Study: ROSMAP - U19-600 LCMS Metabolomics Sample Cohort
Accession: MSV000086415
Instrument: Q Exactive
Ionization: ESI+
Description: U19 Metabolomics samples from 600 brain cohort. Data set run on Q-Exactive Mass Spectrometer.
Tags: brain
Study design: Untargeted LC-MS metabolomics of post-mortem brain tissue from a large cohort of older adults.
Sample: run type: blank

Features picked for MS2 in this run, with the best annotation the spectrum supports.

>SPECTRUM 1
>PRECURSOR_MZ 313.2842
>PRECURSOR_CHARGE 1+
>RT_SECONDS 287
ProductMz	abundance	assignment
55.0549	0.122	C4H7+
57.0705	0.211	C4H9+
67.0549	0.202	C5H7+
69.0705	0.213	C5H9+
71.0861	0.115	C5H11+
79.0547	0.188	C6H7+
81.0703	0.322	C6H9+
83.0860	0.172	C6H11+
90.9770	0.229
93.0701	0.163	C7H9+
95.0858	0.441	C7H11+
97.1015	0.157	C7H13+
107.0857	0.228	C8H11+
109.1013	0.440	C8H13+
111.0805	0.116	C7H11O+
121.1012	0.278	C9H13+ loss of C9H24N2O2
123.1168	0.250	C9H15+ loss of C9H22N2O2
125.0960	0.436	C8H13O+ loss of C10H24N2O
133.1011	0.114	C10H13+ loss of C8H24N2O2
135.1166	0.110	C10H15+ loss of C8H22N2O2
141.1271	0.226	C9H17O+ loss of C9H20N2O
149.1321	0.120	C11H17+ loss of C7H20N2O2
155.1063	0.135	C9H15O2+ loss of C9H22N2
158.1174	0.185	C8H16NO2+ loss of C10H21N
170.1172	0.111	C9H16NO2+ loss of C9H21N
172.1326	0.142	C9H18NO2+ loss of C9H19N
173.1170	0.147
205.1945	0.177	C15H25+ loss of C3H12N2O2
233.1898	0.172
233.2267	0.126	C17H29+ loss of CH8N2O2
251.1998	0.754
252.2031	0.195
268.2264	1.000	C16H30NO2+ loss of C2H7N
269.2298	0.214
279.2314	0.318
296.2578	0.341	C18H34NO2+ loss of NH3
END
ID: Ion formula probably C18H37N2O2+. This ion alone may not settle the call.

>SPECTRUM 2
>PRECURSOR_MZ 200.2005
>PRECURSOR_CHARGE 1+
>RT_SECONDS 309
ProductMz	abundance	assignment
55.9351	0.024
57.0706	0.054	C4H9+ loss of C8H17NO
67.0548	0.012	C5H7+ loss of C7H19NO
69.0705	0.014	C5H9+ loss of C7H17NO
71.0861	0.024	C5H11+ loss of C7H15NO
74.0606	0.023	C3H8NO+ loss of C9H18
74.0969	0.011	C4H12N+ loss of C8H14O
81.0703	0.033	C6H9+ loss of C6H17NO
83.0859	0.016	C6H11+ loss of C6H15NO
85.0652	0.018	C5H9O+ loss of C7H17N
86.0968	0.022	C5H12N+ loss of C7H14O
88.0761	0.151	C4H10NO+ loss of C8H16
88.9688	0.029
90.9769	0.013
95.0857	0.022	C7H11+ loss of C5H15NO
100.0760	0.013	C5H10NO+ loss of C7H16
102.0916	0.103	C5H12NO+ loss of C7H14
104.0067	0.010
107.9504	0.019
115.9794	0.018
116.1071	0.036	C6H14NO+ loss of C6H12
116.9745	0.013
128.1433	0.091	C8H18N+ loss of C4H8O
128.9507	0.100
130.1225	0.014	C7H16NO+ loss of C5H10
131.9742	0.114
132.9696	0.039
135.9450	0.042
146.9611	0.035
149.9846	0.028
158.9611	0.040
159.9689	0.044
160.9643	0.016
165.1272	0.017
177.9796	0.022
200.2005	1.000	C12H26NO+ (precursor)
END
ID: C12H26NO+; most likely C12H25NO as [M+H]+. No structure assigned.

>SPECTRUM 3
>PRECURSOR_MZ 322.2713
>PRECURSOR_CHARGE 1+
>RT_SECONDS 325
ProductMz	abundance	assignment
69.0704	0.085	C5H9+
71.0861	0.138	C5H11+
83.0859	0.067	C6H11+
90.9771	0.067
97.1015	0.115	C7H13+
107.9669	0.094
124.9936	0.071
128.9532	0.086
322.2715	1.000	C18H37NNaO2+ (precursor)
END
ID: The ion is C18H37NNaO2+. This ion alone may not settle the call.

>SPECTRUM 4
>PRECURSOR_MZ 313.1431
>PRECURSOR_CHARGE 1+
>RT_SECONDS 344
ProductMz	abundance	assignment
57.0706	0.069	C4H9+
75.0240	0.034
79.0548	0.041	C6H7+
90.9771	0.069
91.0546	1.000	C7H7+
95.0860	0.057	C7H11+
149.0231	0.300	C8H5O3+ loss of C11H16O
149.0596	0.142	C9H9O2+ loss of C10H12O2
150.0266	0.049
END
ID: [M+H]+ of C19H20O4: Benzyl butyl phthalate, CCCCOC(=O)c1ccccc1C(=O)OCc1ccccc1, or an isomer much like it. Class: Benzene and substituted derivatives.
Chance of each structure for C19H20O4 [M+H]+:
- Benzyl butyl phthalate, CCCCOC(=O)c1ccccc1C(=O)OCc1ccccc1, p=93%
- other, p=7%

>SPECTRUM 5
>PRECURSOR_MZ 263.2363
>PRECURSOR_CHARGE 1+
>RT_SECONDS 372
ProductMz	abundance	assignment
57.0706	0.129	C4H9+
67.0549	0.352	C5H7+ loss of C13H24O
69.0705	0.188	C5H9+ loss of C13H22O
79.0548	0.110	C6H7+ loss of C12H24O
80.9485	0.064
81.0704	0.667	C6H9+ loss of C12H22O
82.0738	0.083
83.0861	0.110	C6H11+ loss of C12H20O
85.0653	0.098	C5H9O+ loss of C13H22
93.0704	0.177	C7H9+ loss of C11H22O
94.0804	0.058
95.0858	0.673	C7H11+ loss of C11H20O
98.1099	0.060
107.0858	0.163	C8H11+ loss of C10H20O
109.1012	0.452	C8H13+ loss of C10H18O
119.0857	0.078	C9H11+ loss of C9H20O
121.1013	0.124	C9H13+ loss of C9H18O
123.1169	0.217	C9H15+ loss of C9H16O
128.9535	0.237
133.1015	0.076	C10H13+ loss of C8H18O
135.1168	0.172	C10H15+ loss of C8H16O
137.1327	0.100	C10H17+ loss of C8H14O
147.1168	0.161	C11H15+ loss of C7H16O
161.1324	0.114	C12H17+ loss of C6H14O
162.2051	0.053
163.1479	0.063	C12H19+ loss of C6H12O
175.1480	0.073	C13H19+ loss of C5H12O
178.9621	0.068
245.2260	0.394	C18H29+ loss of H2O
263.2363	1.000	C18H31O+ (precursor)
END
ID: The ion is C18H31O+. Class: Fatty Acyls.

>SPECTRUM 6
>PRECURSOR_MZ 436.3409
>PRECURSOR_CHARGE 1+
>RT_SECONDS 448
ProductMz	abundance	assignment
50.8974	0.038
57.0706	0.116	C4H9+
60.0047	0.041
71.0861	0.167	C5H11+
149.0231	1.000	C8H5O3+
150.0264	0.121
167.0336	0.133	C8H7O4+
198.9035	0.042
217.7937	0.044
321.9205	0.048
340.1402	0.040
397.3047	0.040
END
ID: C26H46NO4+; most likely C26H42O4 as [M+NH4]+. No structure assigned. Class: Benzene and substituted derivatives.
Chance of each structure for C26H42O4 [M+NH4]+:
- Dinonyl phthalate, CCCCCCCCCOC(=O)c1ccccc1C(=O)OCCCCCCCCC, p=11%
- Octyl decyl phthalate, CCCCCCCCCCOC(=O)c1ccccc1C(=O)OCCCCCCCC, p=5%
- 1-O-heptyl 2-O-undecyl benzene-1,2-dicarboxylate, CCCCCCCCCCCOC(=O)c1ccccc1C(=O)OCCCCCCC, p=4%
- bis(2-ethylheptyl) benzene-1,2-dicarboxylate, CCCCCC(CC)COC(=O)c1ccccc1C(=O)OCC(CC)CCCCC, p=3%
- other, p=77%

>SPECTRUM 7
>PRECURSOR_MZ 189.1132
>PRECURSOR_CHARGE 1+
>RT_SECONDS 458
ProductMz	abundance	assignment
51.0469	0.052
66.0345	0.115	C4H4N+ loss of C6H9N3
67.0297	0.434	C3H3N2+ loss of C7H10N2
73.1011	0.055
80.0499	0.224	C5H6N+ loss of C5H7N3
93.8566	0.059
106.0526	0.066
106.9043	0.110
107.0605	0.590	C6H7N2+ loss of C4H6N2
118.9490	0.085
120.9484	0.067
121.9727	0.223
122.0712	0.115	C6H8N3+ loss of C4H5N
124.0867	0.180	C6H10N3+ loss of C4H3N
126.1211	0.069
147.0661	0.144	C7H7N4+ loss of C3H6
148.0866	1.000	C8H10N3+ loss of C2H3N
149.0818	0.757	C7H9N4+ loss of C3H4
163.8378	0.064
173.0815	0.076	C9H9N4+ loss of CH4
189.1133	0.474	C10H13N4+ (precursor)
END
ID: Ion formula probably C10H13N4+.

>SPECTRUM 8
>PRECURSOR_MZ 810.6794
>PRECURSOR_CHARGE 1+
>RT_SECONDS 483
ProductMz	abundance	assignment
82.0655	0.041	C5H8N+
217.7781	0.036
252.2681	0.098	C17H34N+
264.2678	1.000	C18H34N+
265.2714	0.223
282.2786	0.104	C18H36NO+
300.3103	0.033
444.9235	0.042
555.0981	0.038
586.5924	0.037
630.6207	0.033
639.9098	0.032
END
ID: Fragments are those of a hexosylceramide. Mass fits HexCer 18:1;O2/24:1, C48H91NO8, as [M+H]+.

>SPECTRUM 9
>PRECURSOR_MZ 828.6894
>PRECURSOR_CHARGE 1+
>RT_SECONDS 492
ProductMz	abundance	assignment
67.0547	0.030
82.0656	0.044	C5H8N+
93.0703	0.034
158.9638	0.042
226.9511	0.071
252.2680	0.201	C17H34N+
253.2554	0.031
253.2710	0.046
264.2679	1.000	C18H34N+
265.2717	0.147
282.2789	0.075	C18H36NO+
361.2029	0.037
445.0993	0.037
450.9776	0.035
667.2302	0.037
END
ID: [M+H]+ of HexCer 42:1;O3, C48H93NO9.

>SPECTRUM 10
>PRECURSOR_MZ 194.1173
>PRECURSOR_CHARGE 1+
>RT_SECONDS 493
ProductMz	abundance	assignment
58.0658	0.199	C3H8N+ loss of C8H8O2
60.0451	0.033	C2H6NO+ loss of C9H10O
63.9197	0.017
69.0632	0.019
78.9421	0.017
93.0701	0.046	C7H9+ loss of C4H7NO2
107.0493	0.029	C7H7O+ loss of C4H9NO
124.0869	0.040
135.0438	0.568	C8H7O2+ loss of C3H9N
135.1166	0.095	C10H15+ loss of CHNO2
136.0471	0.055
136.0868	0.111
137.1320	0.022
148.9966	0.023
152.1430	0.027
176.0815	0.063
194.1172	1.000	C11H16NO2+ (precursor)
END
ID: The ion is C11H16NO2+.
Chance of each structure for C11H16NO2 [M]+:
- (4-carboxyphenyl)methyl-trimethylazanium, C[N+](C)(C)Cc1ccc(C(=O)O)cc1, p=38%
- other, p=62%
